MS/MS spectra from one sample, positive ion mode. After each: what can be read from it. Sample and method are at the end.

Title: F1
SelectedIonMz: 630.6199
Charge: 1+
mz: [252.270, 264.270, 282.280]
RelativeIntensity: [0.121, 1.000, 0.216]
assignment: ["C17H34N+", "C18H34N+", "C18H36NO+"]
Assignment: Lipid: Cer 18:1;O2/24:1 (C42H81NO3, [M+H-H2O]+). RT 24.6 min.

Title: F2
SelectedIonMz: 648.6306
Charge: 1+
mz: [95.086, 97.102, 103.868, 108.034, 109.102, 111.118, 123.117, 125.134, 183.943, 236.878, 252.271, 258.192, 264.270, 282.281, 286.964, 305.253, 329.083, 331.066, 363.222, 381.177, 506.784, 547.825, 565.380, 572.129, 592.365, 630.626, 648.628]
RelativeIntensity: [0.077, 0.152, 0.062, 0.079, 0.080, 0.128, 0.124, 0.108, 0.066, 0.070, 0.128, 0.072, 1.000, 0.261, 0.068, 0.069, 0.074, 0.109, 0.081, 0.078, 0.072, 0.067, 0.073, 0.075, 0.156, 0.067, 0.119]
assignment: ["C7H11+", "C7H13+", null, null, "C8H13+", "C8H15+", "C9H15+", "C9H17+", null, null, "C17H34N+", null, "C18H34N+", "C18H36NO+", null, null, null, null, null, null, null, null, null, null, null, null, "C42H82NO3+ precursor"]
Assignment: [M+H]+ of Cer 18:1;O2/24:1, C42H81NO3 (rule-based lipid annotation). RT 24.6 min.

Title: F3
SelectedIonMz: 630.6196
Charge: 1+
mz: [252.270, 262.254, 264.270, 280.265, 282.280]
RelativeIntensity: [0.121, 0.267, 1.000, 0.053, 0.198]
assignment: ["C17H34N+", "C18H32N+", "C18H34N+", "C18H34NO+", "C18H36NO+"]
Assignment: Cer 18:1;O2/24:1, C42H81NO3, [M+H-H2O]+; ceramide by its class-specific fragments. Double-bond positions are not determined. RT 24.7 min.

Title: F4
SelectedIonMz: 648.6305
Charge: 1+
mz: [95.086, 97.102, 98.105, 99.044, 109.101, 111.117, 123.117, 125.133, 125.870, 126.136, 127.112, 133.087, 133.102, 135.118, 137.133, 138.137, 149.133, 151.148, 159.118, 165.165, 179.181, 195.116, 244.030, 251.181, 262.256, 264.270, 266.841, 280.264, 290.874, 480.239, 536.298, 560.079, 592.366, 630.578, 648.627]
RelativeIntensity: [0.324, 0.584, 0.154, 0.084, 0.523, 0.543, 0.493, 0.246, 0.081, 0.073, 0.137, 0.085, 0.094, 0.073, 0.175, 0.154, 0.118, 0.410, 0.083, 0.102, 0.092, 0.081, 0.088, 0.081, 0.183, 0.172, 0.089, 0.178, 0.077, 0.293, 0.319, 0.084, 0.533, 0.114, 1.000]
assignment: ["C7H11+", "C7H13+", null, "C5H7O2+", "C8H13+", "C8H15+", "C9H15+", "C9H17+", null, null, "C8H15O+", null, "C10H13+", "C10H15+", "C10H17+", null, "C11H17+", "C11H19+", "C12H15+", "C12H21+", "C13H23+", null, null, null, null, "C18H34N+", null, "C18H34NO+", null, null, null, null, null, null, "C42H82NO3+ precursor"]
Assignment: Ion C42H82NO3+, likely [M+H]+ of C42H81NO3; structure open. Confidence 0.91. RT 24.8 min.

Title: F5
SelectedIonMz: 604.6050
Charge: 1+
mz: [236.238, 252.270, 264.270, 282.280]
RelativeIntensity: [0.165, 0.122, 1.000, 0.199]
assignment: ["C16H30N+", "C17H34N+", "C18H34N+", "C18H36NO+"]
Assignment: Level 3: Cer 18:1;O2/22:0 | C40H79NO3 | [M+H-H2O]+. RT 24.8 min.

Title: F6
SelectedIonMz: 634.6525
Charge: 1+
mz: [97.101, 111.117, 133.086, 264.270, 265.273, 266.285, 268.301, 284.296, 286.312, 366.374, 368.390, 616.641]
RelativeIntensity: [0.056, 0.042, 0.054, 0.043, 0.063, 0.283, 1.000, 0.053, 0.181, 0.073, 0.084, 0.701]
assignment: ["C7H13+", "C8H15+", null, null, null, "C18H36N+", "C18H38N+", "C18H38NO+", "C18H40NO+", "C24H48NO+", null, "C42H82NO+"]
Assignment: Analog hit: Cer 42:1;O2 | [M+H]+ | delta -15.9949 | -O. That gives C42H83NO2 ([M+H]+). Probably one oxygen fewer (a deoxy form); the site is not known. The link is tentative. RT 25.4 min.

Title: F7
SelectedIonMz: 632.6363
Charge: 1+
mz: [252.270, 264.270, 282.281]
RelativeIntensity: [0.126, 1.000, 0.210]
assignment: ["C17H34N+", "C18H34N+", "C18H36NO+"]
Assignment: Head-group and chain ions give ceramide: Cer 18:1;O2/24:0, C42H83NO3, [M+H-H2O]+. RT 25.4 min.

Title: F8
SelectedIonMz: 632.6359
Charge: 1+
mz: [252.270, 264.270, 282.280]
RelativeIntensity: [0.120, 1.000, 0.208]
assignment: ["C17H34N+", "C18H34N+", "C18H36NO+"]
Assignment: ceramide; Cer 18:1;O2/24:0; C42H83NO3; [M+H-H2O]+. RT 25.6 min.

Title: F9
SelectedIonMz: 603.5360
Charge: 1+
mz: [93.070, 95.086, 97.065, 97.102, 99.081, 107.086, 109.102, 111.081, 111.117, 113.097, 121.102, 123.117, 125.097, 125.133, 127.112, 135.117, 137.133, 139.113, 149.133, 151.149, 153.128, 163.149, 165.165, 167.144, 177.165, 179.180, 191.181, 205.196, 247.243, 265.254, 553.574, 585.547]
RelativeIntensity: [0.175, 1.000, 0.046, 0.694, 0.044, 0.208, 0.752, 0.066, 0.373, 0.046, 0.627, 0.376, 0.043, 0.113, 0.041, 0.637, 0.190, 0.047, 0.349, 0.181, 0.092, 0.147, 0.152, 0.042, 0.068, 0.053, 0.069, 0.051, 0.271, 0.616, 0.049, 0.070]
assignment: ["C7H9+", "C7H11+", "C6H9O+", "C7H13+", "C6H11O+", "C8H11+", "C8H13+", "C7H11O+", "C8H15+", "C7H13O+", "C9H13+", "C9H15+", "C8H13O+", "C9H17+", "C8H15O+", "C10H15+", "C10H17+", "C9H15O+", "C11H17+", "C11H19+", "C10H17O+", "C12H19+", "C12H21+", "C11H19O+", "C13H21+", "C13H23+", "C14H23+", "C15H25+", "C18H31+", "C18H33O+", null, null]
Assignment: Ion C39H71O4+, likely [M+H-H2O]+ of C39H72O5; structure open. Confidence 0.96. RT 25.7 min.

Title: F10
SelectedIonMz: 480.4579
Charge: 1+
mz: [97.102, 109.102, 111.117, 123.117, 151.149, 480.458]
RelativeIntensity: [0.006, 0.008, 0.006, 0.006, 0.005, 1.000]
assignment: ["C7H13+", "C8H13+", "C8H15+", "C9H15+", "C11H19+", "C34H58N+ precursor"]
Assignment: C34H58N+ fits the precursor and fragments; [M+H]+ of C34H57N. Structure not assigned. RT 26.0 min.

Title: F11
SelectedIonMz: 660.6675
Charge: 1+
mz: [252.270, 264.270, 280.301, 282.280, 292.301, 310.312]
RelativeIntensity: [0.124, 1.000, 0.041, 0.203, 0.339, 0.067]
assignment: ["C17H34N+", "C18H34N+", "C19H38N+", "C18H36NO+", "C20H38N+", "C20H40NO+"]
Assignment: Cer 44:1;O2, C44H87NO3, [M+H-H2O]+; ceramide by its class-specific fragments. RT 26.2 min.

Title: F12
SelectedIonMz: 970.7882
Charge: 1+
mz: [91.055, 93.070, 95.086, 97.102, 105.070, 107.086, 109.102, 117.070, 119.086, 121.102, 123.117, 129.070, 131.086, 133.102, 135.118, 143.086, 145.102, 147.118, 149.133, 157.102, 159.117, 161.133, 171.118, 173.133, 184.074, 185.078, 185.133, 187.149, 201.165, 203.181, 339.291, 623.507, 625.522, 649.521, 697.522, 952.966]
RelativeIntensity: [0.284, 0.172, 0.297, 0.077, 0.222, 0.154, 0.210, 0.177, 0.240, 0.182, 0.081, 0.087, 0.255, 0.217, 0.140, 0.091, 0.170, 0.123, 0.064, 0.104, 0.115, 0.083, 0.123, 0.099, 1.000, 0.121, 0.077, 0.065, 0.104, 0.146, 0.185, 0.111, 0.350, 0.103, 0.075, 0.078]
assignment: ["C7H7+", "C7H9+", "C7H11+", "C7H13+", "C8H9+", "C8H11+", "C8H13+", "C9H9+", "C9H11+", "C9H13+", "C9H15+", "C10H9+", "C10H11+", "C10H13+", "C10H15+", "C11H11+", "C11H13+", "C11H15+", "C11H17+", "C12H13+", "C12H15+", "C12H17+", "C13H15+", "C13H17+", null, null, "C14H17+", "C14H19+", "C15H21+", "C15H23+", "C21H39O3+", "C41H67O4+", "C41H69O4+", "C43H69O4+", "C47H69O4+", null]
Assignment: Lipid: TG 60:11 (C63H100O6, [M+NH4]+). RT 26.9 min.

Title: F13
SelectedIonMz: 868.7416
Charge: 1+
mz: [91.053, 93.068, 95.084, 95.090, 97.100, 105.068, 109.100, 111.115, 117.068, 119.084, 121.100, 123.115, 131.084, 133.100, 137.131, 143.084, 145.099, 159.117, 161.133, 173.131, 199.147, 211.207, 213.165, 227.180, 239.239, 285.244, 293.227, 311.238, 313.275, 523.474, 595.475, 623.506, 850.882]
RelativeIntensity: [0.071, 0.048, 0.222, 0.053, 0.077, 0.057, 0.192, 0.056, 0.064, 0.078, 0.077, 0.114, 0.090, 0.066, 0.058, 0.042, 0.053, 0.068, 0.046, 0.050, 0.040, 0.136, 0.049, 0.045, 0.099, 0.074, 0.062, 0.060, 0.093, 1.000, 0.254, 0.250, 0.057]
assignment: [null, null, null, null, null, null, null, null, null, null, null, null, null, null, null, null, null, "C12H15+", "C12H17+", null, null, "C14H27O+", "C16H21+", "C17H23+", "C16H31O+", "C17H33O3+", "C22H29+", "C22H31O+", "C19H37O3+", "C33H63O4+", "C39H63O4+", "C41H67O4+", null]
Assignment: [M+NH4]+ of TG 52:6, C55H94O6 (rule-based lipid annotation). Only the total of carbons and double bonds is known. RT 27.0 min.

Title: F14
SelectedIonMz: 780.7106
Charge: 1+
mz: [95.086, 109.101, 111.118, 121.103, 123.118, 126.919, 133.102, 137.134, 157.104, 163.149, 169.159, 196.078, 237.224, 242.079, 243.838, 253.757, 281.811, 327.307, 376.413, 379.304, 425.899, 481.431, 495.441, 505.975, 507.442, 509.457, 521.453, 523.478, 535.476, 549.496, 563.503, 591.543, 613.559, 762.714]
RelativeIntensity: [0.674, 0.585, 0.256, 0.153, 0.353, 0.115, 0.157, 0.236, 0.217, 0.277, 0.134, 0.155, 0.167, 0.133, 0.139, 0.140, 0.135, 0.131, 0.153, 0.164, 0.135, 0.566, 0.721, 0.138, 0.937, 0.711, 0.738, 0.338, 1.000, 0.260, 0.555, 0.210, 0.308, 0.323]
assignment: ["C7H11+", "C8H13+", "C8H15+", null, "C9H15+", null, "C10H13+", "C10H17+", null, "C12H19+", "C11H21O+", null, null, null, null, null, null, "C24H39+", null, null, null, null, "C31H59O4+", null, "C32H59O4+", "C32H61O4+", null, null, "C34H63O4+", null, null, null, null, null]
Assignment: [M+NH4]+ of TG 45:1, C48H90O6 (rule-based lipid annotation). RT 27.1 min.

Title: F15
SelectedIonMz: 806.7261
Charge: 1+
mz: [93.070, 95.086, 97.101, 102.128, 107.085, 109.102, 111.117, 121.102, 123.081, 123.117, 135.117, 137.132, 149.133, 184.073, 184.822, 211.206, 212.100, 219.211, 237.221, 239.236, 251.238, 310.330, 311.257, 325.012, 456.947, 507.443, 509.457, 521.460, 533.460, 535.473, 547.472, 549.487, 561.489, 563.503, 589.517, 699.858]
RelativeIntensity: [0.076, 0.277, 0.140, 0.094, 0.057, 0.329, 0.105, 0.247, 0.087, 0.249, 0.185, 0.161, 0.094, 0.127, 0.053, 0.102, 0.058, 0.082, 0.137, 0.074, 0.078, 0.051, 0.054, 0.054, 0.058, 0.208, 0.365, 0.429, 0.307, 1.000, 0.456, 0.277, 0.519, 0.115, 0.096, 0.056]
assignment: ["C7H9+", "C7H11+", "C7H13+", "C6H16N+", "C8H11+", "C8H13+", "C8H15+", "C9H13+", "C8H11O+", "C9H15+", "C10H15+", "C10H17+", "C11H17+", null, null, "C14H27O+", null, "C16H27+", null, null, "C17H31O+", null, null, null, null, "C32H59O4+", "C32H61O4+", "C33H61O4+", "C34H61O4+", "C34H63O4+", "C35H63O4+", null, "C36H65O4+", "C36H67O4+", null, null]
Assignment: [M+NH4]+ of TG 47:2, C50H92O6 (rule-based lipid annotation). RT 27.1 min.

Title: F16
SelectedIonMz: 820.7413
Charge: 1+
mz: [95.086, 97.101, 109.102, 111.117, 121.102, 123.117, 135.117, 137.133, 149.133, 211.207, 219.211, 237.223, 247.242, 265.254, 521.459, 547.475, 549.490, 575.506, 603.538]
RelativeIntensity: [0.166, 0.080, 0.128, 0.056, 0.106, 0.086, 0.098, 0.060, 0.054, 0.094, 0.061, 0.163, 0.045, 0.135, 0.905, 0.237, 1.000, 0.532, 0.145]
assignment: ["C7H11+", "C7H13+", "C8H13+", "C8H15+", "C9H13+", "C9H15+", "C10H15+", "C10H17+", "C11H17+", "C14H27O+", "C16H27+", "C16H29O+", "C18H31+", "C18H33O+", "C33H61O4+", "C35H63O4+", "C35H65O4+", "C37H67O4+", "C39H71O4+"]
Assignment: triacylglycerol; TG 48:2; C51H94O6; [M+NH4]+. RT 27.2 min.

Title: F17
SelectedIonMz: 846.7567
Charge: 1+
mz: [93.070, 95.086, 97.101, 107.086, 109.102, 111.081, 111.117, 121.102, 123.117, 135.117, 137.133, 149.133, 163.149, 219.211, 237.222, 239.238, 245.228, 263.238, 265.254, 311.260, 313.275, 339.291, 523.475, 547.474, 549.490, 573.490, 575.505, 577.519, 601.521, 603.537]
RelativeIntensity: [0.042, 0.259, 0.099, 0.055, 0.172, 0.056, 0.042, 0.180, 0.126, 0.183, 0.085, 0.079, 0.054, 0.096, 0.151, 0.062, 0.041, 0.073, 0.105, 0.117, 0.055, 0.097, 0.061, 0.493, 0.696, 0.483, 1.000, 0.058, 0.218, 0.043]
assignment: ["C7H9+", "C7H11+", "C7H13+", "C8H11+", "C8H13+", "C7H11O+", "C8H15+", "C9H13+", "C9H15+", "C10H15+", "C10H17+", "C11H17+", "C12H19+", "C16H27+", "C16H29O+", "C16H31O+", null, "C18H31O+", "C18H33O+", "C19H35O3+", "C19H37O3+", "C21H39O3+", "C33H63O4+", "C35H63O4+", "C35H65O4+", "C37H65O4+", "C37H67O4+", "C37H69O4+", "C39H69O4+", "C39H71O4+"]
Assignment: [M+NH4]+ of TG 50:3, C53H96O6 (rule-based lipid annotation). RT 27.4 min.

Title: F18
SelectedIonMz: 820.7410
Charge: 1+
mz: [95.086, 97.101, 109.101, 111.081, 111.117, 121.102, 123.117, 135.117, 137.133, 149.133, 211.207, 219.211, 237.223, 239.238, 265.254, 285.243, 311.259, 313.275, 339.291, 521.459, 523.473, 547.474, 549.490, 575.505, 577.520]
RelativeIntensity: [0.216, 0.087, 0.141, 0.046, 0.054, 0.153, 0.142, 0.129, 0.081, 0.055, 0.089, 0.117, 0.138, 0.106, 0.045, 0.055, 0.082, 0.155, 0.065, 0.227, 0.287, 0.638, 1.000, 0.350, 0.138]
assignment: ["C7H11+", "C7H13+", "C8H13+", "C7H11O+", "C8H15+", "C9H13+", "C9H15+", "C10H15+", "C10H17+", "C11H17+", "C14H27O+", "C16H27+", "C16H29O+", "C16H31O+", "C18H33O+", "C17H33O3+", "C19H35O3+", "C19H37O3+", "C21H39O3+", "C33H61O4+", "C33H63O4+", "C35H63O4+", "C35H65O4+", "C37H67O4+", "C37H69O4+"]
Assignment: Lipid: TG 48:2 (C51H94O6, [M+NH4]+). RT 27.4 min.

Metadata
Organism or sample type: Homo sapiens
MS platform: LTQ Orbitrap Velos
Sample metadata: material: cells; time: 24 h; strain: HEK293T-ACE2; treatment: SARS-CoV-2 infection (USA-WA1/2020)
Data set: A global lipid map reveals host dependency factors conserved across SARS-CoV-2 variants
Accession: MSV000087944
